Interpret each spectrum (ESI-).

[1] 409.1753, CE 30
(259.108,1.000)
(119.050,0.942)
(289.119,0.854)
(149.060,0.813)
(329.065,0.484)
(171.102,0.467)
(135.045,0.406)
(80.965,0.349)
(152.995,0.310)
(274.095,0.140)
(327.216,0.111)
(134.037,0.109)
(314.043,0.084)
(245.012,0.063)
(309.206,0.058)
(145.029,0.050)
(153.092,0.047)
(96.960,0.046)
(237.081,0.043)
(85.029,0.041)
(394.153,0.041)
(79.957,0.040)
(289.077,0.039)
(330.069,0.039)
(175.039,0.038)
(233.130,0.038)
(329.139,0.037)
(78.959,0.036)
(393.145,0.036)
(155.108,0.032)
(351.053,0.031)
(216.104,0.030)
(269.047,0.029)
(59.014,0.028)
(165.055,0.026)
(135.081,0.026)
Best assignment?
Likely formula C23H26N2O5 ([M-H]-, ion C23H25N2O5-). Likely class: Cinnamic acids and derivatives. Confidence 0.94. Retention 243 s.
Candidates for C23H26N2O5 [M-H]-, with the chance of each: COc1cc(C=CC(=O)NCCCCNC(=O)C=Cc2ccc(O)cc2)ccc1O (0.48); Coumaroyl feruloylputrescine, COc1cc(C=CC(=O)N(CCCCN)C(=O)C=Cc2ccc(O)cc2)ccc1O (0.06); not listed (0.46)
Annotated peaks: m/z 85.029 C4H5O2-; m/z 119.050 C8H7O-; m/z 134.037 C8H6O2-•; m/z 135.045 C8H7O2-; m/z 145.029 C9H5O2-; m/z 149.060 C9H9O2-; m/z 153.092 C9H13O2-; m/z 171.102 C9H15O3-; m/z 259.108 C14H15N2O3-; m/z 274.095 C14H14N2O4-•; m/z 289.119 C15H17N2O4-

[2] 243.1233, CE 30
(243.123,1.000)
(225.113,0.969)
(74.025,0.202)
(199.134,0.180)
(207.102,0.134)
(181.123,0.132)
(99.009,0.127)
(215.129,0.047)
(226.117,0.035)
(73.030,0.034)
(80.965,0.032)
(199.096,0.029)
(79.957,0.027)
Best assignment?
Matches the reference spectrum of 4-Oxododecanedioic acid. Formula C12H20O5, ion [M-H]-, structure O=C(O)CCCCCCCC(=O)CCC(=O)O. In shorthand, FA 12:2;O3. Retention 245 s.
Annotated peaks: m/z 99.009 C4H3O3- from *C(=O)CCC(=O)O; m/z 181.123 C11H17O2- (loss of CH2O3); m/z 199.134 C11H19O3- (loss of CO2); m/z 207.102 C12H15O3- (loss of 2 H2O); m/z 225.113 C12H17O4- (loss of H2O); m/z 243.123 precursor

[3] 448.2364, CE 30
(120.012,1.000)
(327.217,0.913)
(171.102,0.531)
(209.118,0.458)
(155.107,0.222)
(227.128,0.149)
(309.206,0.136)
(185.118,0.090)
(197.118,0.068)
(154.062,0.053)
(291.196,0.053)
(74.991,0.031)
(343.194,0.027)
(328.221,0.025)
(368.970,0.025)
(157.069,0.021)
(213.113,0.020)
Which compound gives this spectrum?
Likely formula C21H39NO7S ([M-H]-, ion C21H38NO7S-). Confidence 1.00. Retention 246 s.
Annotated peaks: m/z 120.012 C3H6NO2S-; m/z 155.107 C9H15O2-; m/z 171.102 C9H15O3-; m/z 185.118 C10H17O3-; m/z 197.118 C11H17O3-; m/z 209.118 C12H17O3-; m/z 227.128 C12H19O4-; m/z 291.196 C18H27O3-; m/z 309.206 C18H29O4-; m/z 327.217 C18H31O5-

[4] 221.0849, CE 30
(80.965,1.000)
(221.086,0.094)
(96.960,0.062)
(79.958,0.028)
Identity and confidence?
Likely formula C9H18O4S ([M-H]-, ion C9H17O4S-). Confidence 0.83. Retention 240 s.
Annotated peaks: m/z 80.965 HO3S-; m/z 96.960 HO4S-; m/z 221.086 precursor

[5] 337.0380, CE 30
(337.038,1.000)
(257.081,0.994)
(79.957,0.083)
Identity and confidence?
Ion formula C15H13O7S-; adduct and structure open. Confidence 0.98. Retention 244 s.
Annotated peaks: m/z 257.081 C15H13O4- (loss of SO3); m/z 337.038 precursor

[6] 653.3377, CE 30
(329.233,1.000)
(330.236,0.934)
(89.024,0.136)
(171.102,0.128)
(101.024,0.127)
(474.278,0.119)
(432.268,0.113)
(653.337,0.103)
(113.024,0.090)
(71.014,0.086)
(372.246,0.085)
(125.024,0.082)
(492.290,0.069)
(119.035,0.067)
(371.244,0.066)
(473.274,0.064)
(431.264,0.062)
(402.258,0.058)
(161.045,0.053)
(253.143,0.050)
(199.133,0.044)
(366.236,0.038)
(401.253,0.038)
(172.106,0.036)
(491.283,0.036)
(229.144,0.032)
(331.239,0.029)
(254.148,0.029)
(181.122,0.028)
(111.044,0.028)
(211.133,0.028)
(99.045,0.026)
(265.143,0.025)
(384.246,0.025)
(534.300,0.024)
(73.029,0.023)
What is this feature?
Likely formula C30H54O15 ([M-H]-, ion C30H53O15-). Confidence 0.93. Retention 244 s.
Annotated peaks: m/z 71.014 C3H3O2-; m/z 89.024 C3H5O3-; m/z 101.024 C4H5O3-; m/z 113.024 C5H5O3-; m/z 119.035 C4H7O4-; m/z 125.024 C6H5O3-; m/z 161.045 C6H9O5-; m/z 171.102 C9H15O3-; m/z 199.133 C11H19O3-; m/z 253.143 C14H21O4-; m/z 329.233 C18H33O5-; m/z 371.244 C20H35O6-; m/z 431.264 C22H39O8-; m/z 473.274 C24H41O9-; m/z 653.337 precursor

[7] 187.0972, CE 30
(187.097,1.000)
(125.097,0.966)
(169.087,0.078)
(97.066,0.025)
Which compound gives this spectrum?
Likely formula C9H16O4 ([M-H]-, ion C9H15O4-). Confidence 0.88. Retention 238 s.
Candidates for C9H16O4 [M-H]-, with the chance of each: Azelaic acid, O=C(O)CCCCCCCC(=O)O (0.29); not listed (0.71)
Annotated peaks: m/z 125.097 C8H13O- (loss of CH2O3); m/z 169.087 C9H13O3- (loss of H2O); m/z 187.097 precursor

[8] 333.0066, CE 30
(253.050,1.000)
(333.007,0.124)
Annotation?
Likely formula C15H10O7S ([M-H]-, ion C15H9O7S-). Confidence 0.99. Retention 238 s.
Candidates for C15H10O7S [M-H]-, with the chance of each: Daidzein 4'-sulfate, O=c1c(-c2ccc(OS(=O)(=O)O)cc2)coc2cc(O)ccc12 (0.10); [3-(4-hydroxyphenyl)-4-oxochromen-7-yl] hydrogen sulfate, O=c1c(-c2ccc(O)cc2)coc2cc(OS(=O)(=O)O)ccc12 (0.03); not listed (0.87)
Annotated peaks: m/z 253.050 C15H9O4- (loss of SO3); m/z 333.007 precursor

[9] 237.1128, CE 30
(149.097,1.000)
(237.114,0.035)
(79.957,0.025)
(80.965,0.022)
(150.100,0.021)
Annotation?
Likely formula C13H18O4 ([M-H]-, ion C13H17O4-). Confidence 0.98. Retention 242 s.
Candidates for C13H18O4 [M-H]-, with the chance of each: C=CC=CC1(C)CC(C(=O)CC(C)O)C(=O)O1 (0.12); not listed (0.88)
Annotated peaks: m/z 149.097 C10H13O- (loss of C3H4O3); m/z 237.114 precursor

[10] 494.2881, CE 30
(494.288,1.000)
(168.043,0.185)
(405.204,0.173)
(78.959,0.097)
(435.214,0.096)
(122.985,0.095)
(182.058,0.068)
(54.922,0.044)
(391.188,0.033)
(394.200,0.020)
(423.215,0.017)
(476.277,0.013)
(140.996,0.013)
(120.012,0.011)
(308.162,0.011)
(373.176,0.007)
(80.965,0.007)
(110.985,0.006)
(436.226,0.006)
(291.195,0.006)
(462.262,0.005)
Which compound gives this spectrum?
Likely formula C23H46NO8P ([M-H]-, ion C23H45NO8P-). Likely class: Glycerophospholipids. Confidence 0.74. Retention 239 s.
Annotated peaks: m/z 78.959 O3P-; m/z 122.985 C2H4O4P-; m/z 140.996 C2H6O5P-; m/z 168.043 C4H11NO4P-; m/z 182.058 C5H13NO4P-; m/z 308.162 C13H27NO5P-; m/z 391.188 C18H32O7P-; m/z 394.200 C17H33NO7P-; m/z 405.204 C19H34O7P- (loss of C4H11NO); m/z 423.215 C19H36O8P- (loss of C4H9N); m/z 435.214 C20H36O8P- (loss of C3H9N); m/z 476.277 C23H43NO7P- (loss of H2O); m/z 494.288 precursor

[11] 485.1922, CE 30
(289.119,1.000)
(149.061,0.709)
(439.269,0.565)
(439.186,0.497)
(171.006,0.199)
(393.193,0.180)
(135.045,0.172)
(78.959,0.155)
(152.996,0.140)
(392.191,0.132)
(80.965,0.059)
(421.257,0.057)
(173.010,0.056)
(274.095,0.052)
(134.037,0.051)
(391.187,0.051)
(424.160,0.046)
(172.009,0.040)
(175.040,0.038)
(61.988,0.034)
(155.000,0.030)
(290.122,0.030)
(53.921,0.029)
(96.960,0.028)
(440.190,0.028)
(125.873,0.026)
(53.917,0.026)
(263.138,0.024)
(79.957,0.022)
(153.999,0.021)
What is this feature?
Ion formula C25H29N2O8-; adduct and structure open. Likely class: Cinnamic acids and derivatives. Confidence 0.95. Retention 245 s.
Annotated peaks: m/z 135.045 C8H7O2-; m/z 149.061 C9H9O2-; m/z 289.119 C15H17N2O4-; m/z 393.193 C24H27NO4-•; m/z 439.186 C24H27N2O6- (loss of CH2O2)

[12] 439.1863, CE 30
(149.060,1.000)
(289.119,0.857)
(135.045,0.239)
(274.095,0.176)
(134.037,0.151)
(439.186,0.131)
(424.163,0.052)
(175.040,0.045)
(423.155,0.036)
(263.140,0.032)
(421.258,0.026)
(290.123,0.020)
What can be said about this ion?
C24H28N2O6, [M-H]-: Diferuloyl putrescine or an isomer (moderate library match). COc1cc(C=CC(=O)NCCCCNC(=O)C=Cc2ccc(O)c(OC)c2)ccc1O. Class: Benzenoids > Phenols. May be an in-source fragment of scan 11. Retention 245 s.
Annotated peaks: m/z 134.037 C8H6O2-•; m/z 135.045 C8H7O2-; m/z 149.060 C9H9O2-; m/z 175.040 C10H7O3-; m/z 274.095 C14H14N2O4-•; m/z 289.119 C15H17N2O4-; m/z 439.186 precursor

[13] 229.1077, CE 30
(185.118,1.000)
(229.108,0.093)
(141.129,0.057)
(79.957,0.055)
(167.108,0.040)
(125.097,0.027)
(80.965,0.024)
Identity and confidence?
Likely formula C11H18O5 ([M-H]-, ion C11H17O5-). Confidence 0.99. Retention 246 s.
Annotated peaks: m/z 141.129 C9H17O- (loss of C2O4); m/z 167.108 C10H15O2- (loss of CH2O3); m/z 185.118 C10H17O3- (loss of CO2); m/z 229.108 precursor

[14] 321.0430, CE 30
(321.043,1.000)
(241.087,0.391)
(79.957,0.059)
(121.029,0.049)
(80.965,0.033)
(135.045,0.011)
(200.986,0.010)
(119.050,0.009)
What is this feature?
Ion formula C15H13O6S-; adduct and structure open. Confidence 1.00. Retention 246 s.
Annotated peaks: m/z 80.965 HO3S-; m/z 121.029 C7H5O2-; m/z 241.087 C15H13O3- (loss of SO3); m/z 321.043 precursor

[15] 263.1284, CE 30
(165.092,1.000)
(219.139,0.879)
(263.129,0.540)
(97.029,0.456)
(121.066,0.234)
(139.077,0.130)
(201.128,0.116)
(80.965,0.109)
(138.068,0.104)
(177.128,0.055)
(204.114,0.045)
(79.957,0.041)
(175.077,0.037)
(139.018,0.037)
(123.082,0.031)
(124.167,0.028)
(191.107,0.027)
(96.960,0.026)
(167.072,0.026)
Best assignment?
Ion formula C15H19O4-; adduct and structure open. Confidence 1.00. Retention 242 s.
Annotated peaks: m/z 97.029 C5H5O2-; m/z 121.066 C8H9O-; m/z 138.068 C8H10O2-•; m/z 139.077 C8H11O2-; m/z 165.092 C10H13O2- (loss of C5H6O2); m/z 177.128 C12H17O- (loss of C3H2O3); m/z 201.128 C14H17O- (loss of CH2O3); m/z 219.139 C14H19O2- (loss of CO2); m/z 263.129 precursor

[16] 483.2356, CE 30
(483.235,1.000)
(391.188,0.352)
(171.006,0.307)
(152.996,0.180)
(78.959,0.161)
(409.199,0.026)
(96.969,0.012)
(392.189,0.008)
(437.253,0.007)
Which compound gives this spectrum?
Likely formula C21H41O10P ([M-H]-, ion C21H40O10P-). Likely class: Glycerophospholipids. Confidence 0.80. Retention 243 s.
Annotated peaks: m/z 78.959 O3P-; m/z 152.996 C3H6O5P-; m/z 171.006 C3H8O6P-; m/z 391.188 C18H32O7P- (loss of C3H8O3); m/z 409.199 C18H34O8P- (loss of C3H6O2); m/z 483.235 precursor

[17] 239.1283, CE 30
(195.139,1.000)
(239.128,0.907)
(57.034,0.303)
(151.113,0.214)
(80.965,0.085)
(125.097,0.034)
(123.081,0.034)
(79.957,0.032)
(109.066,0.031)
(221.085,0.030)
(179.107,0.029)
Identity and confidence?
Likely formula C13H20O4 ([M-H]-, ion C13H19O4-). Confidence 0.98. Retention 241 s.
Annotated peaks: m/z 57.034 C3H5O-; m/z 151.113 C10H15O- (loss of C3H4O3); m/z 195.139 C12H19O2- (loss of CO2); m/z 239.128 precursor

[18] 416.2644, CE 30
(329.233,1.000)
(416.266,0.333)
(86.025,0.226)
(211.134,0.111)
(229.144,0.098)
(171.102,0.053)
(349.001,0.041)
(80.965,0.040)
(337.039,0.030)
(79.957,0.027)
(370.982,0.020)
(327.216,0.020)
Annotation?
Level 4: C21H38NO7-. Retention 243 s.
Annotated peaks: m/z 86.025 C3H4NO2-; m/z 171.102 C9H15O3-; m/z 211.134 C12H19O3-; m/z 229.144 C12H21O4-; m/z 329.233 C18H33O5- (loss of C3H5NO2); m/z 416.266 precursor

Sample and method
Species: Mus musculus
Acquired on: Thermo Orbitrap Exploris 120
This injection: extract: 80% methanol-water; dose: 24 mg/kg; time: 8 weeks; material: ileal contents; strain: C57BL/6J; treatment: sodium fluoride (gavage)
Project: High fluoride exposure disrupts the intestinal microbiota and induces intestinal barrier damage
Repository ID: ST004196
